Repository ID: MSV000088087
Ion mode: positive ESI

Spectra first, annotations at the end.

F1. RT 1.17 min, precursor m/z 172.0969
60.0448	187	C2H6NO+
69.0702	165	C5H9+
70.0654	641	C4H8N+
71.0494	185	C4H7O+
72.0811	210	C4H10N+
83.0492	158	C5H7O+ loss of C3H7NO2
84.0809	446	C5H10N+ loss of C3H4O3
98.0965	195	C6H12N+ loss of C2H2O3
100.1121	954	C6H14N+ loss of C2O3
112.0758	316	C6H10NO+ loss of C2H4O2
113.0598	463	C6H9O2+ loss of C2H5NO
113.1074	165
114.0914	301	C6H12NO+ loss of C2H2O2
124.0760	158	C7H10NO+ loss of CH4O2
125.0599	357	C7H9O2+ loss of CH5NO
126.0916	388	C7H12NO+ loss of CH2O2
127.0755	168	C7H11O2+ loss of CH3NO
130.9668	355
142.1467	430
148.9771	481
149.0389	158
149.9407	159
149.9613	167
150.0141	188
154.0863	999	C8H12NO2+ loss of H2O
156.1020	873
167.0496	264
172.0969	548	C8H14NO3+ (precursor)
F2. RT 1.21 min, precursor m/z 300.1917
70.0655	999	C4H8N+
72.0810	182	C4H10N+
81.0338	95	C5H5O+
84.0810	222	C5H10N+
86.0965	805	C5H12N+
89.0599	75
108.0445	91	C6H6NO+
110.0601	86	C6H8NO+
112.1122	149	C7H14N+
116.0707	84	C5H10NO2+
130.0865	74	C6H12NO2+
141.1026	342	C7H13N2O+
142.0865	79	C7H12NO2+
143.0820	100	C6H11N2O2+
158.1176	76	C8H16NO2+
167.0562	82
169.0973	198	C8H13N2O2+
171.0768	88	C7H11N2O3+
183.1497	115	C10H19N2O+
187.1083	131	C8H15N2O3+
199.1808	119	C11H23N2O+
204.0657	219
220.0973	71
229.1547	445	C11H21N2O3+ loss of C3H5NO
230.0450	83
230.1582	76
248.0551	179
266.0656	439
F3. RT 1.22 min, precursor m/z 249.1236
70.0655	146	C4H8N+
72.0811	72	C4H10N+
81.0337	130	C5H5O+
84.0446	60	C4H6NO+
84.0808	137	C5H10N+
86.0965	411	C5H12N+
110.0712	63
130.0652	75	C9H8N+
130.0865	92	C6H12NO2+
137.0600	68	C8H9O2+
144.0810	258	C10H10N+
145.0845	66
146.0817	62	C6H12NO3+
158.0966	562	C11H12N+ loss of C2H5NO3
168.0806	243	C12H10N+ loss of CH7NO3
172.0759	383	C11H10NO+ loss of C2H7NO2
175.1196	67
188.0710	130	C11H10NO2+ loss of C2H7NO
197.0808	60
204.1026	128	C12H14NO2+ loss of CH3NO
205.1342	108	C12H17N2O+ loss of CO2
214.0863	357	C13H12NO2+ loss of H2O + NH3
215.0903	102
226.9228	72
231.1126	387	C13H15N2O2+ loss of H2O
232.0969	999	C13H14NO3+ loss of NH3
233.1008	117
249.1223	352	C13H17N2O3+ (precursor)
F4. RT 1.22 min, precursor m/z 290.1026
70.0654	44	C4H8N+
72.0811	57	C4H10N+
74.0603	24
81.0337	753	C5H5O+
82.0371	39
84.0810	69	C5H10N+
86.0965	95
91.8878	42
91.8904	24
100.0215	24
111.0441	28
120.0810	25
124.0759	43	C7H10NO+
126.0554	23
126.1023	23
127.0392	28
130.0866	56
179.0708	31	C10H11O3+
198.0554	162	C12H8NO2+ loss of C3H8O3
205.0976	89
212.0707	56	C13H10NO2+ loss of C2H6O3
227.9460	25
245.0955	49
254.0808	34	C15H12NO3+ loss of 2 H2O
271.1070	28
272.0910	36
273.1239	47
290.1022	999	C15H16NO5+ (precursor)
F5. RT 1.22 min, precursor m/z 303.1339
70.0655	105	C4H8N+
72.0811	907	C4H10N+
74.0603	118	C3H8NO+
74.0967	102	C4H12N+
84.0809	173	C5H10N+
86.0965	688	C5H12N+
90.9766	217
118.0865	118	C5H12NO2+
120.0810	141	C8H10N+
136.0759	135	C8H10NO+
143.0818	196	C6H11N2O2+
145.0975	94	C6H13N2O2+
159.1128	408
164.0706	325	C9H10NO2+
175.1185	103
182.0818	148	C9H12NO3+
187.1078	304	C8H15N2O3+
187.1447	86
193.8679	91
199.1814	158
205.1185	385
215.1387	100
267.1130	134	C16H15N2O2+ loss of 2 H2O
275.1156	455	C15H17NO4+•
285.1232	999	C16H17N2O3+ loss of H2O
286.1065	103
286.1276	120
303.1329	747	C16H19N2O4+ (precursor)
F6. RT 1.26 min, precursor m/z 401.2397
70.0655	441	C4H8N+
72.0811	77	C4H10N+
84.0809	25
86.0966	87	C5H12N+
101.0709	43	C4H9N2O+
110.0714	24
187.1081	999	C8H15N2O3+
187.1445	230	C9H19N2O2+
188.1116	105
215.1388	52	C10H19N2O3+
F7. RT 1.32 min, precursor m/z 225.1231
70.0655	84	C4H8N+
84.0810	142	C5H10N+
90.9766	215
113.9638	104
126.0552	84	C6H8NO2+ loss of C5H9NO
130.0866	69	C6H12NO2+ loss of C5H5NO
134.0967	775	C9H12N+ loss of C2H5NO3
135.1004	76
136.0761	297	C8H10NO+ loss of C3H7NO2
150.0918	75	C9H12NO+ loss of C2H5NO2
151.0869	190	C8H11N2O+ loss of C3H6O2
161.1074	999	C10H13N2+ loss of CH2O2 + H2O
162.0553	67	C9H8NO2+ loss of C2H9NO
162.1106	103
165.0549	140	C9H9O3+ loss of C2H8N2
179.1181	101	C10H15N2O+ loss of CH2O2
180.0656	121	C9H10NO3+ loss of C2H7N
180.1020	143	C10H14NO2+ loss of CH3NO
181.0973	100	C9H13N2O2+ loss of C2H4O
184.0060	216
197.0926	133	C9H13N2O3+ loss of C2H4
197.1292	193	C10H17N2O2+ loss of CO
202.0167	121
207.1133	73	C11H15N2O2+ loss of H2O
208.0972	87	C11H14NO3+ loss of NH3
209.0813	72
209.0920	70	C10H13N2O3+ loss of CH4
225.1232	343	C11H17N2O3+ (precursor)
F8. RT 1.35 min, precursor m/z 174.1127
60.0560	28
69.0702	53	C5H9+
70.0654	51	C4H8N+
72.0810	22
81.0700	31
86.0601	36
86.0965	20
95.0855	92	C7H11+ loss of CH5NO3
97.0077	28
97.0648	74	C6H9O+ loss of C2H7NO2
100.1121	36
106.9920	67
110.0601	25
110.0966	29
111.0807	30
116.0709	29
125.0027	114
126.0914	44	C7H12NO+ loss of CH4O2
128.1070	20
128.1436	29
138.0916	49	C8H12NO+ loss of 2 H2O
139.0759	43	C8H11O2+ loss of H2O + NH3
146.0602	287
147.0636	25
156.1019	999	C8H14NO2+ loss of H2O
157.1051	87
158.0031	44
174.1125	64	C8H16NO3+ (precursor)
F9. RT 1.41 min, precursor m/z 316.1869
70.0654	840	C4H8N+
72.0810	315	C4H10N+
74.0603	71	C3H8NO+
81.0336	51	C5H5O+
84.0809	138	C5H10N+
86.0964	999	C5H12N+
111.0442	50	C6H7O2+
128.1074	116	C7H14NO+
130.0867	69	C6H12NO2+
132.1023	74	C6H14NO2+
143.1180	64	C7H15N2O+
147.1131	49	C6H15N2O2+
157.0972	631	C7H13N2O2+
173.1286	258	C8H17N2O2+
185.0924	386	C8H13N2O3+
199.1806	232	C11H23N2O+
200.1839	66
201.1238	277	C9H17N2O3+
203.1387	49	C9H19N2O3+
216.1230	51	C10H18NO4+
219.1334	215	C9H19N2O4+ loss of C5H7NO
227.0815	55
227.1754	99	C12H23N2O2+ loss of C2H3NO3
229.1549	339	C11H21N2O3+ loss of C3H5NO2
230.1581	58
272.1280	52
299.1024	242
316.1869	165	C14H26N3O5+ (precursor)
F10. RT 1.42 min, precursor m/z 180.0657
70.9421	39
79.0544	42	C6H7+
80.0497	55	C5H6N+
94.0651	25
106.0652	197	C7H8N+ loss of C2H2O3
108.0445	999	C6H6NO+ loss of C3H4O2
109.0479	58
111.9685	474
112.9667	26
120.0809	200
121.0844	25
129.9792	94
134.0603	400	C8H8NO+ loss of CH2O2
135.0556	71
135.0637	30
135.0804	23
136.0760	55	C8H10NO+ loss of CO2
137.1076	53
139.9635	102
152.0708	491	C8H10NO2+ loss of CO
153.0742	32
153.1024	24
154.0864	28
157.9737	76
161.1076	77
164.0706	37
174.9849	26
180.0657	94	C9H10NO3+ (precursor)
F11. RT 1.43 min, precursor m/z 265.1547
70.0655	27	C4H8N+
72.0811	64	C4H10N+ valine immonium
86.0965	30	C5H12N+
96.0443	99
118.0863	27	C5H12NO2+ (*NC(C(=O)O)C(C)C)
120.0810	999	C8H10N+ phenylalanine immonium
121.0843	60
152.0710	21
219.1494	52	C13H19N2O+ loss of CH2O2
248.0922	22
265.1544	151	C14H21N2O3+ (precursor)
F12. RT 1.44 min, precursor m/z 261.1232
56.0500	236	C3H6N+
61.0111	104
70.0654	999	C4H8N+
74.0604	56	C3H8NO+
84.0445	74	C4H6NO+
86.0966	295	C5H12N+
104.0529	598
107.0492	384	C7H7O+
116.0707	58	C5H10NO2+
120.0810	60	C8H10N+
129.1026	70	C6H13N2O+
130.0503	75	C5H8NO3+
132.1023	166
136.0760	555	C8H10NO+
155.0815	144	C7H11N2O2+
167.0706	61	C9H11O3+ loss of C5H6N2
181.0864	61	C10H13O3+ loss of C4H4N2
215.1394	111
216.0328	79
216.1020	63	C13H14NO2+ loss of CH3NO
220.1179	77
233.1285	137	C13H17N2O2+ loss of CO
243.1332	68
244.0614	72
244.0964	72	C14H14NO3+ loss of NH3
246.0762	109
258.0285	65
261.1230	847	C14H17N2O3+ (precursor)
F13. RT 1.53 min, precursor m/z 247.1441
59.9884	30
60.0812	563	C3H10N+
72.0810	56
81.0337	122
84.9598	48
85.0649	41
86.0964	49
109.0646	32
111.0442	47
123.0442	45
124.0873	83
125.0601	38
127.0394	35
139.0390	39
139.0758	34
144.0811	81	C10H10N+
146.0602	396	C9H8NO+
147.0636	35
151.9236	36
170.0602	37	C11H8NO+ loss of C3H11NO
185.0804	46
188.0709	999	C11H10NO2+ loss of C3H9N
189.0743	88
192.9118	56
202.0866	72
220.9060	38
224.9274	182
247.1439	120	C14H19N2O2+ (precursor)
F14. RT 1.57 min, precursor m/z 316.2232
70.0655	109	C4H8N+
72.0811	65	C4H10N+
84.0445	36
84.0809	40	C5H10N+
86.0965	999	C5H12N+
87.0998	32
113.0710	37
116.0709	47	C5H10NO2+
120.0808	24
132.1023	22
143.1184	27
157.0973	212	C7H13N2O2+
185.0925	70	C8H13N2O3+
199.1809	306	C11H23N2O+
200.1844	49
201.1237	23
203.1393	107	C9H19N2O3+
204.0635	29
215.1395	21
227.0809	24
227.1754	128	C12H23N2O2+ loss of C3H7NO2
229.1552	22
299.1027	99
F15. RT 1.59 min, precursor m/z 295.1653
81.0337	39
86.0965	87	C5H12N+
91.0543	24	C7H7+
119.0494	35	C8H7O+
121.0651	22	C8H9O+
132.1023	34	C6H14NO2+
136.0761	999	C8H10NO+
137.0795	101
152.1072	26
191.1182	100
249.1597	36	C14H21N2O2+ loss of CH2O2
254.1500	26
278.1387	26	C15H20NO4+ loss of NH3
295.1655	92	C15H23N2O4+ (precursor)
F16. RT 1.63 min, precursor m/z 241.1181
68.0499	50	C4H6N+
70.0654	188	C4H8N+
81.0702	36
84.0446	126	C4H6NO+
84.0809	262	C5H10N+
86.0967	101	C5H12N+
98.0602	56	C5H8NO+
102.0917	72	C5H12NO+
125.0599	33
129.1028	74	C6H13N2O+
130.0866	284	C6H12NO2+
134.0968	999	C9H12N+
135.1002	67
152.1075	72	C9H14NO+ loss of C2H3NO3
178.0866	41	C10H12NO2+ loss of CH5NO2
181.0865	55	C10H13O3+ loss of CH4N2O
181.0977	65	C9H13N2O2+ loss of C2H4O2
195.0659	37
197.0818	35
197.1289	565	C10H17N2O2+ loss of CO2
198.1131	65	C10H16NO3+ loss of HNCO
198.1324	58
205.0503	33
209.0927	100	C10H13N2O3+ loss of CH4O
222.1128	46
224.0921	98	C11H14NO4+ loss of NH3
225.0766	41
241.1180	57	C11H17N2O4+ (precursor)
F17. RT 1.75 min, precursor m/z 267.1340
69.0701	45	C5H9+
84.0446	40	C4H6NO+
84.0809	64	C5H10N+
86.0966	98	C5H12N+
96.0445	149	C5H6NO+
109.0654	37	C7H9O+
110.0714	61
111.0808	37	C7H11O+
120.0811	152	C8H10N+
121.0844	46
130.0865	46	C6H12NO2+
134.0969	49	C9H12N+
136.0622	113
136.0759	45	C8H10NO+
148.1127	41	C10H14N+
160.0758	68	C10H10NO+
175.0761	37	C11H11O2+ loss of C2H8N2O2
176.0718	40	C10H10NO2+ loss of C3H9NO2
177.1028	36	C10H13N2O+ loss of C3H6O3
189.0549	40	C11H9O3+ loss of C2H10N2O
208.0977	61	C11H14NO3+ loss of C2H5NO
221.1286	332	C12H17N2O2+ loss of CH2O2
222.1321	89
227.9159	46
249.0395	102
250.1080	93	C13H16NO4+ loss of NH3
251.9500	37
267.1338	999	C13H19N2O4+ (precursor)
F18. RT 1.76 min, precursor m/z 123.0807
55.9349	38
56.9653	127
67.0546	38	C5H7+ loss of C3H4O
70.0129	151
72.0093	18
79.0181	810	C5H3O+ loss of C3H8
79.0544	28
80.0496	55
81.0144	31
81.0701	36	C6H9+ loss of C2H2O
83.0606	19
88.0232	357
90.0197	30
95.0492	81	C6H7O+ loss of C2H4
95.0856	39	C7H11+ loss of CO
96.0443	101
96.0809	26
97.0076	37
100.0244	69
101.0253	25
105.0336	17
105.0701	19
106.0082	20
112.0396	23
123.0807	999	C8H11O+ (precursor)
F19. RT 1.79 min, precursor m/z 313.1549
61.9211	13
70.0654	32	C4H8N+
72.0812	14	C4H10N+
77.9453	14
84.0809	20	C5H10N+
86.0965	38	C5H12N+
90.0888	13
119.1465	16
120.0811	83	C8H10N+
121.0760	17	C7H9N2+
121.0889	94	C8H11N+•
148.0759	41	C9H10NO+
156.1021	45	C8H14NO2+
166.0864	293	C9H12NO2+
167.0896	25
217.7988	16
222.0996	22
228.2485	15
267.1492	87	C17H19N2O+ loss of CH2O2
268.1523	17
269.1652	28	C17H21N2O+ loss of CO2
294.1808	33
297.1455	19
313.1549	999	C18H21N2O3+ (precursor)
F20. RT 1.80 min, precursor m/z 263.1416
53.9633	23
56.0500	446	C3H6N+
61.0111	98	C2H5S+
70.0655	56	C4H8N+
72.0812	25
72.0934	22
74.0604	42	C3H8NO+
75.9202	27
80.0497	42	C5H6N+
84.0809	46	C5H10N+
86.0966	105	C5H12N+
104.0530	999	C4H10NS+
105.0564	55
106.0490	51	C3H8NO3+
120.0811	167	C8H10N+
132.1022	53	C6H14NO2+
177.0544	36
215.1393	95	C10H19N2O3+ loss of CH4S
217.1375	37
218.0813	41
219.1496	27
246.1126	43
259.0399	52
263.1403	153	C11H23N2O3S+ (precursor)
F21. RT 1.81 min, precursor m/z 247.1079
70.0656	43	C4H8N+
72.0811	129	C4H10N+
81.0338	49	C5H5O+
86.0965	201
124.0874	144
130.0656	64	C9H8N+
130.0869	58
132.0813	94	C9H10N+
132.1022	47
144.0813	105	C10H10N+
146.0605	107	C9H8NO+
156.0809	999	C11H10N+ loss of C2H5NO3
157.0845	118
160.0759	40	C10H10NO+ loss of C3H5NO2
168.0810	54	C12H10N+ loss of CH5NO3
170.0600	85	C11H8NO+ loss of C2H7NO2
174.0917	227	C11H12NO+ loss of C2H3NO2
175.0953	42
184.0762	82	C12H10NO+ loss of CH5NO2
188.0709	268	C11H10NO2+ loss of C2H5NO
202.0870	80	C12H12NO2+ loss of CH3NO
212.0716	82	C13H10NO2+ loss of H2O + NH3
224.9270	203
229.0976	108	C13H13N2O2+ loss of H2O
230.0483	133
230.0811	406	C13H12NO3+ loss of NH3
231.0853	61
247.1073	331	C13H15N2O3+ (precursor)
F22. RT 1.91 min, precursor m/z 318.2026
56.0499	30
60.0448	42	C2H6NO+
70.0655	76	C4H8N+
72.0810	97	C4H10N+
81.0338	29
84.0809	60	C5H10N+
86.0966	293	C5H12N+
87.0554	57	C3H7N2O+
87.0999	35
105.0660	37
111.0441	26
118.0864	30
120.0809	41	C8H10N+
128.1072	51	C7H14NO+
130.0865	20
136.0763	21
159.1128	49	C7H15N2O2+
173.1287	999	C8H17N2O2+
174.1322	74
187.1083	23
188.0712	46
201.1238	188	C9H17N2O3+
211.0866	29
225.1598	42	C12H21N2O2+ loss of C2H7NO3
273.0532	21
275.1165	35
300.1059	43
301.1198	38

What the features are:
F1 (172.0969): C8H14NO3+; most likely C8H13NO3 as [M+H]+. No structure assigned.
F2 (300.1917): C14H26N3O4+; most likely C14H25N3O4 as [M+H]+. No structure assigned. (p = 0.99).
Candidates for C14H25N3O4 [M+H]+, with the chance of each: Ala-Pro-Ile, CCC(C)C(NC(=O)C1CCCN1C(=O)C(C)N)C(=O)O 0.18 | not listed 0.82
F3 (249.1236): Composition C13H17N2O3+; not identified further. (p = 0.94).
Candidates for C13H16N2O3 [M+H]+, with the chance of each: 2-amino-3-[2-(2-hydroxyethyl)-1H-indol-3-yl]propanoic acid, NC(Cc1c(CCO)[nH]c2ccccc12)C(=O)O 0.20 | not listed 0.80
F4 (290.1026): C15H16NO5+; most likely C15H15NO5 as [M+H]+. No structure assigned.
F5 (303.1339): Best formula C16H18N2O4 as [M+H]+; not identified further.
F6 (401.2397): C18H33N4O6+; most likely C18H32N4O6 as [M+H]+. No structure assigned. Likely class: Polypeptides.
Candidates for C18H32N4O6 [M+H]+, with the chance of each: CCC(C)C(NC(=O)C(N)C(C)O)C(=O)N1CCCC1C(=O)NC(C)C(=O)O (in silico) 0.08 | CC(C)CC(NC(=O)C(N)C(C)O)C(=O)N1CCCC1C(=O)NC(C)C(=O)O (in silico) 0.06 | not listed 0.86
F7 (225.1231): Composition C11H17N2O3+; not identified further. (p = 0.97)
F8 (174.1127): C8H16NO3+; most likely C8H15NO3 as [M+H]+. No structure assigned.
Candidates for C8H15NO3 [M+H]+, with the chance of each: 8-amino-3-oxooctanoic acid, NCCCCCC(=O)CC(=O)O 0.10 | not listed 0.90
F9 (316.1869): C14H26N3O5+; most likely C14H25N3O5 as [M+H]+. No structure assigned.
Candidates for C14H25N3O5 [M+H]+, with the chance of each: Ser-Pro-Ile, CCC(C)C(NC(=O)C1CCCN1C(=O)C(N)CO)C(=O)O 0.55 | Ser-Pro-Leu, CC(C)CC(NC(=O)C1CCCN1C(=O)C(N)CO)C(=O)O 0.10 | not listed 0.35
F10 (180.0657): Composition C9H10NO3+; not identified further.
Candidates, with the chance of each: 2-[2-formyl-5-(hydroxymethyl)pyrrol-1-yl]propanoic acid, CC(C(=O)O)n1c(C=O)ccc1CO as [M+H-H2O]+ (in silico) 0.12 | CC1C(=O)OCc2ccc(C=O)n21 as [M+H]+ 0.08 | not listed 0.80
F11 (265.1547): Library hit: Phenylalanylvaline; C14H20N2O3; [M+H]+; C(c1ccccc1)C(N)C(=O)NC(C(=O)O)C(C)C. Compound class: Carboxylic acids and derivatives.
F12 (261.1232): [M+H]+ of C14H16N2O3: cyclo(tyrosyl-prolyl), O=C1NC(Cc2ccc(O)cc2)C(=O)N2CCCC12, or an isomer much like it. Likely class: Carboxylic acids and derivatives.
Candidates for C14H16N2O3 [M+H]+, with the chance of each: cyclo(tyrosyl-prolyl), O=C1NC(Cc2ccc(O)cc2)C(=O)N2CCCC12 0.94 | not listed 0.06
F13 (247.1441): Level 3: C14H18N2O2 | [M+H]+ | Hypaphorine or isomer | C[N+](C)(C)C(Cc1c[nH]c2ccccc12)C(=O)[O-]. Compound class: Organic acids and derivatives / Carboxylic acids and derivatives.
F14 (316.2232): C15H30N3O4+; most likely C15H29N3O4 as [M+H]+. No structure assigned. (p = 0.95)
F15 (295.1653): [M+H]+, C15H22N2O4, CC(C)CC(NC(=O)C(N)Cc1ccc(O)cc1)C(=O)O, H-Tyr-Leu-OH [level 2] The spectrum does not separate it from H-Tyr-Ile-OH (CCC(C)C(NC(=O)C(N)Cc1ccc(O)cc1)C(=O)O). Class: Carboxylic acids and derivatives.
F16 (241.1181): C11H17N2O4+; most likely C11H16N2O4 as [M+H]+. No structure assigned. Likely class: Carboxylic acids and derivatives.
Candidates for C11H16N2O4 [M+H]+, with the chance of each: NC(CCCCn1cccc1C(=O)O)C(=O)O (in silico) 0.12 | not listed 0.88
F17 (267.1340): C13H19N2O4+; most likely C13H18N2O4 as [M+H]+. No structure assigned.
Candidates for C13H18N2O4 [M+H]+, with the chance of each: H-Thr-Phe-OH, CC(O)C(N)C(=O)NC(Cc1ccccc1)C(=O)O 0.09 | CC(CC(N)=O)NC(Cc1ccc(O)cc1)C(=O)O 0.05 | 2-(4-aminobutanoylamino)-3-(4-hydroxyphenyl)propanoic acid, NCCCC(=O)NC(Cc1ccc(O)cc1)C(=O)O 0.03 | not listed 0.83
F18 (123.0807): C8H11O+; most likely C8H10O as [M+H]+. No structure assigned. (p = 0.97)
F19 (313.1549): C18H21N2O3+; most likely C18H20N2O3 as [M+H]+. No structure assigned. Likely class: Carboxylic acids and derivatives. (p = 0.96).
Candidates for C18H20N2O3 [M+H]+, with the chance of each: Phe-Phe, NC(Cc1ccccc1)C(=O)NC(Cc1ccccc1)C(=O)O 0.14 | not listed 0.86
F20 (263.1416): C11H23N2O3S+; most likely C11H22N2O3S as [M+H]+. No structure assigned. Likely class: Carboxylic acids and derivatives.
Candidates for C11H22N2O3S [M+H]+, with the chance of each: methionylisoleucine, CCC(C)C(NC(=O)C(N)CCSC)C(=O)O 0.30 | Met-Leu, CSCCC(N)C(=O)NC(CC(C)C)C(=O)O 0.17 | not listed 0.53
F21 (247.1079): C13H15N2O3+; most likely C13H14N2O3 as [M+H]+. No structure assigned.
Candidates for C13H14N2O3 [M+H]+, with the chance of each: O=C(O)C1Cc2c([nH]c3ccccc23)C(CO)N1 0.43 | 2-amino-5-(1H-indol-3-yl)-4-oxopentanoic acid, NC(CC(=O)Cc1c[nH]c2ccccc12)C(=O)O 0.04 | not listed 0.53
F22 (318.2026): C14H28N3O5+; most likely C14H27N3O5 as [M+H]+. No structure assigned. Likely class: Carboxylic acids and derivatives. (p = 0.96).
Candidates for C14H27N3O5 [M+H]+, with the chance of each: Ser-Ile-Val, CCC(C)C(NC(=O)C(N)CO)C(=O)NC(C(=O)O)C(C)C 0.35 | Ser-Leu-Val, CC(C)CC(NC(=O)C(N)CO)C(=O)NC(C(=O)O)C(C)C 0.11 | not listed 0.54
